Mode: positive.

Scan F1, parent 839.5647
431.2775 <64> C24H40NaO5+
432.2810 <100> C33H36+•
433.2838 <63>
Assignment: Composition C48H80NaO10+; not identified further. Estimated probability 0.99. tR 480 s.

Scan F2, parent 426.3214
110.0712 <6>
159.1171 <4> C12H15+
199.1481 <4> C15H19+
213.1635 <5> C16H21+
235.1194 <4>
245.1539 <4>
253.1296 <4>
337.2530 <5> C24H33O+ (H11NO4 lost)
355.2636 <100> C24H35O2+ (H9NO3 lost)
373.2744 <38> C24H37O3+ (2 H2O + NH3 lost)
Assignment: Putatively cholic acid (C24H40O5, [M+NH4]+): CC12CCC(O)CC1CC(O)C1C2CC(O)C2(C)C(C(C)CCC(=O)O)CCC12. Class: Lipids and lipid-like molecules / Steroids and steroid derivatives. tR 482 s.

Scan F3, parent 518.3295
135.1167 <2> C10H15+
140.0527 <9> C7H10NS+
152.0528 <2> C8H10NS+
186.0583 <9> C8H12NO2S+
198.0583 <3> C9H12NO2S+
200.0740 <3> C9H14NO2S+
295.2423 <2>
482.3092 <23> C30H44NO2S+ (2 H2O lost)
500.3199 <51> C30H46NO3S+ (H2O lost)
518.3306 <100> C30H48NO4S+ (precursor)
Assignment: Tentative composition C30H48NO4S+. Estimated probability 0.81. tR 485 s.

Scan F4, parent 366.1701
93.0697 <14> C7H9+
121.0647 <100> C8H9O+
156.0807 <19> C11H10N+
168.0807 <20> C12H10N+ (C10H14O4 lost)
276.1383 <48> C19H18NO+ (C3H6O3 lost)
288.1384 <32> C20H18NO+ (C2H6O3 lost)
302.1541 <10> C21H20NO+ (CH2O2 + H2O lost)
306.1489 <26> C20H20NO2+ (C2H4O2 lost)
348.1169 <10>
366.1704 <73> C22H24NO4+ (precursor)
Assignment: Composition C22H24NO4+; not identified further. Estimated probability 0.95. tR 494 s.

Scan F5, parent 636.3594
101.0597 <17> C5H9O2+
111.0440 <30> C6H7O2+
129.0546 <33> C6H9O3+
147.0652 <33> C6H11O4+
183.1015 <23> C10H15O3+
201.1122 <100> C10H17O4+
329.1596 <28> C16H25O7+
401.2173 <54> C20H33O8+
529.2642 <31>
601.3218 <20> C30H49O12+ (H2O + NH3 lost)
Assignment: Ion C30H54NO13+, likely [M+NH4]+ of C30H50O13; structure open. Estimated probability 0.93. tR 505 s.
Ranked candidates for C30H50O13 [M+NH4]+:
  O=C(O)CCCCC(=O)OCCCCOC(=O)CCCCC(=O)OCCCCOC(=O)CCCCC(=O)OCCCCO (in silico) (0.19)
  none of these (0.81)

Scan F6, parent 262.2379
56.0494 <6> C3H6N+
57.0699 <5> C4H9+
58.0651 <4> C3H8N+
74.0599 <5> C3H8NO+ (C11H24O2 lost)
88.0756 <22> C4H10NO+ (C10H22O2 lost)
118.0862 <4> C5H12NO2+ (C9H20O lost)
122.0811 <5> C4H12NO3+ (C10H20 lost)
214.2164 <47> C13H28NO+ (CH4O2 lost)
244.2269 <3> C14H30NO2+ (H2O lost)
262.2375 <100> C14H32NO3+ (precursor)
Assignment: Composition C14H32NO3+; not identified further. Estimated probability 0.98. tR 507 s.

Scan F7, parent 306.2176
70.0650 <4> C4H8N+
109.0759 <6> C6H9N2+ (C11H19NO2 lost)
137.0709 <41> C7H9N2O+ (C10H19NO lost)
153.1387 <4> C9H17N2+ (C8H11NO2 lost)
165.1387 <18> C10H17N2+ (C7H11NO2 lost)
181.1336 <4> C10H17N2O+ (C7H11NO lost)
193.1335 <3> C11H17N2O+ (C6H11NO lost)
194.1415 <7> C11H18N2O+•
278.2230 <25> C16H28N3O+ (CO lost)
306.2180 <100> C17H28N3O2+ (precursor)
Assignment: Tentative composition C17H28N3O2+. Estimated probability 0.68. tR 511 s.

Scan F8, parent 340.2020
91.0541 <4> C7H7+
109.0761 <4> C6H9N2+
137.0709 <41> C7H9N2O+
165.1386 <10> C10H17N2+ (C10H9NO2 lost)
187.1232 <5> C12H15N2+ (C8H11NO2 lost)
199.1230 <4> C13H15N2+ (C7H11NO2 lost)
215.1182 <4> C13H15N2O+ (C7H11NO lost)
227.1185 <3> C14H15N2O+ (C6H11NO lost)
312.2073 <28> C19H26N3O+ (CO lost)
340.2025 <100> C20H26N3O2+ (precursor)
Assignment: Composition C20H26N3O2+; not identified further. Estimated probability 0.98. tR 522 s.

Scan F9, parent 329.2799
84.0806 <100> C5H10N+
129.1020 <53> C6H13N2O+
130.0861 <32> C6H12NO2+ (C12H25NO lost)
147.1127 <21> C6H15N2O2+ (C12H22O lost)
182.8726 <5>
229.2426 <5>
242.2580 <5>
242.8858 <7>
311.2702 <7>
329.2798 <69> C18H37N2O3+ (precursor)
Assignment: Neutral formula C18H36N2O3 ([M+H]+); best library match Lys-C12:0, SMILES CCCCCCCCCCCC(=O)NC(CCCCN)C(=O)O. Branching and double-bond position are not determined by this spectrum. Class: Organic acids and derivatives / Carboxylic acids and derivatives. tR 524 s.

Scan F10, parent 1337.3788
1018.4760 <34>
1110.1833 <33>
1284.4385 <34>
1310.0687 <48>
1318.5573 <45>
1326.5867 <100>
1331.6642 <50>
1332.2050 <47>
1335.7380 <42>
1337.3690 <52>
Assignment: No annotation. tR 528 s.

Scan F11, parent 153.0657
53.0385 <11> C4H5+ (C3H4N2O2 lost)
67.0415 <4>
80.0493 <11> C5H6N+ (C2H3NO2 lost)
84.0441 <3> C4H6NO+ (C3H3NO lost)
92.0493 <31> C6H6N+ (CH3NO2 lost)
96.0442 <6> C5H6NO+ (C2H3NO lost)
108.0443 <10> C6H6NO+ (CH3NO lost)
110.0598 <15> C6H8NO+ (HNCO lost)
126.0547 <18> C6H8NO2+ (HCN lost)
153.0657 <100> C7H9N2O2+ (precursor)
Assignment: Composition C7H9N2O2+; not identified further. Likely class: Pyridines and derivatives. Estimated probability 1.00. tR 529 s.

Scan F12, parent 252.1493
103.0541 <2>
123.0915 <80> C7H11N2+ (C9H7N lost)
130.0650 <100> C9H8N+ (C7H10N2 lost)
252.1494 <39> C16H18N3+ (precursor)
Assignment: Ion C16H18N3+, likely [M+H]+ of C16H17N3; structure open. Likely class: Indoles and derivatives. Estimated probability 0.99. tR 530 s.

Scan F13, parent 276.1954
57.0698 <18> C4H9+
161.0961 <5> C11H13O+ (C6H13NO lost)
162.0913 <3>
177.1275 <10> C12H17O+ (C5H9NO lost)
178.1226 <9> C11H16NO+ (C6H10O lost)
217.1589 <7> C15H21O+ (C2H5NO lost)
218.1541 <5> C14H20NO+ (C3H6O lost)
233.1902 <13> C16H25O+ (HNCO lost)
234.1854 <100> C15H24NO+ (C2H2O lost)
276.1961 <11> C17H26NO2+ (precursor)
Assignment: Composition C17H26NO2+; not identified further. Estimated probability 0.93. tR 531 s.

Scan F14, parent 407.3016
223.1438 <4>
232.1445 <2>
289.1908 <2>
307.2016 <3>
316.2018 <7>
390.2751 <100> C22H36N3O3+ (NH3 lost)
Assignment: Tentative composition C22H39N4O3+. Estimated probability 0.76. tR 536 s.

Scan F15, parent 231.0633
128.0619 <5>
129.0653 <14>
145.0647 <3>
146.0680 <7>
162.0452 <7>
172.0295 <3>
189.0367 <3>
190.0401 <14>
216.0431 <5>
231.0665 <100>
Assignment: Not annotated. tR 544 s.

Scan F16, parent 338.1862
136.0630 <53> C7H8N2O+•
162.1026 <4> C9H12N3+ (C11H12O2 lost)
171.0918 <4> C11H11N2+ (C9H13NO2 lost)
190.0977 <5> C10H12N3O+ (C10H12O lost)
199.1229 <4> C13H15N2+ (C7H9NO2 lost)
218.0923 <4> C11H12N3O2+ (C9H12 lost)
218.1287 <5> C12H16N3O+ (C8H8O lost)
247.1316 <30> C13H17N3O2+•
310.1918 <6> C19H24N3O+ (CO lost)
338.1866 <100> C20H24N3O2+ (precursor)
Assignment: Ion C20H24N3O2+, likely [M+H]+ of C20H23N3O2; structure open. Estimated probability 0.73. tR 550 s.

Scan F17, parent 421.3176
181.0574 <3>
243.2685 <3>
265.1844 <3>
292.2046 <3>
299.8407 <3>
364.1407 <3>
376.2598 <4> C21H34N3O3+ (C2H7N lost)
404.2913 <100> C23H38N3O3+ (NH3 lost)
Assignment: Tentative composition C23H41N4O3+. Estimated probability 0.51. tR 558 s.

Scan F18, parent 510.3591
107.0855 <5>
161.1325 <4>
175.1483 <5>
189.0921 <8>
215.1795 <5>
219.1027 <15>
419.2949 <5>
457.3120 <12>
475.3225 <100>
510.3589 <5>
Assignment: Unknown. tR 565 s.

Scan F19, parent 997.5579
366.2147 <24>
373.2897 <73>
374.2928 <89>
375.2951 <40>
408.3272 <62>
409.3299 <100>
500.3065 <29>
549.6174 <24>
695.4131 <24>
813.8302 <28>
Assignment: Not annotated. tR 571 s.

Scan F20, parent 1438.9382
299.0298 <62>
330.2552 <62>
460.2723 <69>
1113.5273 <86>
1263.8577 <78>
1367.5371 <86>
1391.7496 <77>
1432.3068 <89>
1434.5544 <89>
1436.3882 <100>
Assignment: Unassigned. tR 574 s.

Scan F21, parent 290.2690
57.0698 <4> C4H9+
58.0650 <3> C3H8N+
71.0854 <2>
74.0599 <5> C3H8NO+
88.0755 <18> C4H10NO+
118.0861 <4> C5H12NO2+ (C11H24O lost)
122.0810 <6> C4H12NO3+ (C12H24 lost)
242.2476 <38> C15H32NO+ (CH4O2 lost)
272.2582 <2> C16H34NO2+ (H2O lost)
290.2688 <100> C16H36NO3+ (precursor)
Assignment: Ion C16H36NO3+, likely [M+H]+ of C16H35NO3; structure open. Likely class: Organonitrogen compounds. Estimated probability 0.89. tR 575 s.
Ranked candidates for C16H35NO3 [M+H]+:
  N,N-bis(2-hydroxyethyl)dodecan-1-amine oxide, CCCCCCCCCCCC[N+]([O-])(CCO)CCO (0.49)
  none of these (0.51)

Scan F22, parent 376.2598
125.0711 <6> C6H9N2O+
126.0551 <5> C6H8NO2+
209.1287 <13> C11H17N2O2+ (C10H17NO lost)
218.1290 <5> C12H16N3O+ (C9H18O2 lost)
219.1131 <3> C12H15N2O2+ (C9H19NO lost)
275.1757 <8> C16H23N2O2+ (C5H11NO lost)
292.2022 <8> C16H26N3O2+ (C5H8O lost)
293.1862 <11> C16H25N2O3+ (C5H9N lost)
302.1866 <19> C17H24N3O2+ (C4H10O lost)
376.2599 <100> C21H34N3O3+ (precursor)
Assignment: Composition C21H34N3O3+; not identified further. Likely class: Benzene and substituted derivatives. Estimated probability 0.94. tR 575 s.

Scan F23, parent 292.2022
57.0698 <16> C4H9+
124.0870 <2> C6H10N3+ (C10H16O2 lost)
125.0708 <10> C6H9N2O+ (C10H17NO lost)
126.0549 <7> C6H8NO2+ (C10H18N2 lost)
191.1183 <2> C11H15N2O+ (C5H11NO lost)
208.1445 <5> C11H18N3O+ (C5H8O lost)
209.1286 <19> C11H17N2O2+ (C5H9N lost)
218.1288 <10> C12H16N3O+ (C4H10O lost)
274.1927 <3>
292.2022 <100> C16H26N3O2+ (precursor)
Assignment: Composition C16H26N3O2+; not identified further. Likely class: Organonitrogen compounds. May be an in-source fragment. Estimated probability 0.99. tR 579 s.

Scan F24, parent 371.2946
81.0697 <16> C6H9+
95.0854 <18> C7H11+
107.0854 <11> C8H11+
121.1011 <13> C9H13+
133.1010 <12> C10H13+
135.1167 <14> C10H15+
147.1167 <14> C11H15+
161.1324 <12> C12H17+
215.1795 <13> C16H23+ (C9H16O2 lost)
371.2952 <100> C25H39O2+ (precursor)
Assignment: Composition C25H39O2+; not identified further. Likely class: Steroids and steroid derivatives. Estimated probability 1.00. tR 592 s.

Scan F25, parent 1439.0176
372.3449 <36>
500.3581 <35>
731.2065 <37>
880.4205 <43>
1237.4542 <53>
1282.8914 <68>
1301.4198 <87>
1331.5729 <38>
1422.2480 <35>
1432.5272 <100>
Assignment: Not annotated. tR 597 s.

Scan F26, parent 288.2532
57.0698 <6> C4H9+
70.0652 <3> C4H8N+
73.0283 <41> C3H5O2+
86.0597 <3> C4H8NO+
102.0549 <6> C4H8NO2+ (C12H26O lost)
111.8863 <3>
116.0705 <38> C5H10NO2+ (C11H24O lost)
152.1742 <3>
153.9123 <2>
288.2535 <100> C16H34NO3+ (precursor)
Assignment: Composition C16H34NO3+; not identified further. Estimated probability 0.99. tR 609 s.

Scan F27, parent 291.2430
107.0729 <3>
120.0806 <15> C8H10N+ (C10H21NO lost)
121.0884 <3>
163.1354 <4>
176.1434 <4> C12H18N+ (C6H13NO lost)
178.8179 <2>
190.1593 <2> C13H20N+ (C5H11NO lost)
246.2215 <5> C17H28N+ (CH3NO lost)
274.2166 <44> C18H28NO+ (NH3 lost)
291.2432 <100> C18H31N2O+ (precursor)
Assignment: Ion C18H31N2O+, likely [M+H]+ of C18H30N2O; structure open. Likely class: Pyridines and derivatives. Estimated probability 0.76. tR 612 s.

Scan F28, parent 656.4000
89.0595 <91> C4H9O2+
105.0697 <100> C8H9+
121.0646 <90> C8H9O+
133.0857 <81> C6H13O3+
147.0804 <31> C10H11O+
177.1120 <42> C8H17O4+
269.1532 <46> C18H21O2+
535.3110 <23> C26H47O11+ (C8H11N lost)
639.3734 <94> C34H55O11+ (NH3 lost)
656.3987 <65> C34H58NO11+ (precursor)
Assignment: Ion C34H58NO11+, likely [M+NH4]+ of C34H54O11; structure open. Estimated probability 0.92. tR 612 s.
Ranked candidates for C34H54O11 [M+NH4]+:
  CC(c1ccccc1)c1ccc(OCCOCCOCCOCCOCCOCCOCCOCCOCCOCCO)cc1 (in silico) (0.11)
  none of these (0.89)

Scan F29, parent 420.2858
223.1318 <9>
252.1709 <40> C13H22N3O2+ (C10H16O2 lost)
307.1894 <2>
336.2286 <100> C18H30N3O3+ (C5H8O lost)
420.2866 <22> C23H38N3O4+ (precursor)
Assignment: Tentative composition C23H38N3O4+. Estimated probability 0.79. tR 613 s.

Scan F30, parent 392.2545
102.0914 <2>
123.0554 <2>
207.1130 <22> C11H15N2O2+ (C10H19NO2 lost)
224.1396 <15> C11H18N3O2+ (C10H16O2 lost)
290.1865 <5> C16H24N3O2+ (C5H10O2 lost)
308.1972 <100> C16H26N3O3+ (C5H8O lost)
374.2444 <75> C21H32N3O3+ (H2O lost)
392.2550 <64> C21H34N3O4+ (precursor)
Assignment: Composition C21H34N3O4+; not identified further. Likely class: Benzene and substituted derivatives. Estimated probability 1.00. tR 624 s.

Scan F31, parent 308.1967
102.0914 <8> C5H12NO+
123.0554 <9> C6H7N2O+ (C10H19NO2 lost)
124.0394 <3> C6H6NO2+ (C10H20N2O lost)
207.1131 <57> C11H15N2O2+ (C5H11NO lost)
224.1397 <42> C11H18N3O2+ (C5H8O lost)
225.1235 <2>
234.1242 <3> C12H16N3O2+ (C4H10O lost)
290.1866 <4> C16H24N3O2+ (H2O lost)
291.1708 <3> C16H23N2O3+ (NH3 lost)
308.1973 <100> C16H26N3O3+ (precursor)
Assignment: Composition C16H26N3O3+; not identified further. Estimated probability 1.00. tR 625 s.

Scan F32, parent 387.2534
69.0697 <11> C5H9+
159.0804 <13> C11H11O+
173.0595 <20> C11H9O2+
175.0388 <14> C10H7O3+
187.0752 <11> C12H11O2+
313.2161 <27> C21H29O2+ (C3H6O2 lost)
327.2319 <26> C22H31O2+ (C2H4O2 lost)
341.2476 <19> C23H33O2+ (CH2O2 lost)
369.2422 <18> C24H33O3+ (H2O lost)
387.2529 <100> C24H35O4+ (precursor)
Assignment: Composition C24H35O4+; not identified further. Estimated probability 0.98. tR 628 s.

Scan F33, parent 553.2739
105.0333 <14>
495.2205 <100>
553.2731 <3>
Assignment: Not annotated. tR 654 s.

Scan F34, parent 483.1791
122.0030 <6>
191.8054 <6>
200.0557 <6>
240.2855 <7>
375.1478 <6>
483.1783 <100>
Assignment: Unassigned. tR 663 s.

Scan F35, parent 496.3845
87.0440 <11> C4H7O2+
89.0595 <26> C4H9O2+
103.0388 <50> C4H7O3+
131.0700 <13> C6H11O3+
133.0860 <18> C6H13O3+
147.0652 <9> C6H11O4+
177.1123 <13> C8H17O4+
251.1481 <15> C11H23O6+
269.1594 <9> C11H25O7+
297.1542 <100> C12H25O8+ (C13H29N lost)
Assignment: Ion C25H54NO8+, likely [M+NH4]+ of C25H50O8; structure open. Likely class: Carboxylic acids and derivatives. Estimated probability 0.90. tR 668 s.

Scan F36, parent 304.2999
58.0651 <14> C3H8N+
67.9063 <3>
91.0541 <66> C7H7+
95.0416 <3>
117.9561 <4>
212.2372 <23> C14H30N+ (C7H8 lost)
239.1525 <3>
304.2998 <100> C21H38N+ (precursor)
Assignment: Benzododecinium, CCCCCCCCCCCC[N+](C)(C)Cc1ccccc1 or a close isomer (C21H38N, [M]+). Likely class: Benzene and substituted derivatives. Estimated probability 0.96. tR 673 s.
Ranked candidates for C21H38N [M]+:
  Benzododecinium, CCCCCCCCCCCC[N+](C)(C)Cc1ccccc1 (0.96)
  none of these (0.04)

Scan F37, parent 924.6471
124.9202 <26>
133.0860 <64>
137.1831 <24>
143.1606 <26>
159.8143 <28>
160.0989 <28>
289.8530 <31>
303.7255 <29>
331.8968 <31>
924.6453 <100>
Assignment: No annotation. tR 675 s.

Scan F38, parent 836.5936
89.0596 <41> C4H9O2+
128.1035 <13>
130.9457 <12>
133.0859 <42> C6H13O3+
153.1456 <12>
177.1119 <41> C8H17O4+
397.2973 <18> C26H39NO2+•
679.4098 <23> C30H63O16+ (C10H23N lost)
819.5671 <25> C40H83O16+ (NH3 lost)
836.5939 <100> C40H86NO16+ (precursor)
Assignment: Composition C40H86NO16+; not identified further. Likely class: Organooxygen compounds. Estimated probability 0.99. tR 676 s.

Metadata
Species: Bifidobacterium longum
Mass spectrometer: Orbitrap Fusion Lumos
Preparation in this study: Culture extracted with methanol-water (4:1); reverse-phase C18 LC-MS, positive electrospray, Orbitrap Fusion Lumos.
Time: 8 hours
Method: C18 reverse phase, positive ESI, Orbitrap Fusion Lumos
Extract: methanol-water (4:1)
Treatment: GR-7 (bile salt hydrolase inhibitor) with cholic acid and deoxycholic acid
Material: culture
Study: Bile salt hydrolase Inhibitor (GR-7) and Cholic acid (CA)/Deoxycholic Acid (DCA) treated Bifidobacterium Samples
Keywords: Bifidobacterium, Bile Acids, GR-7
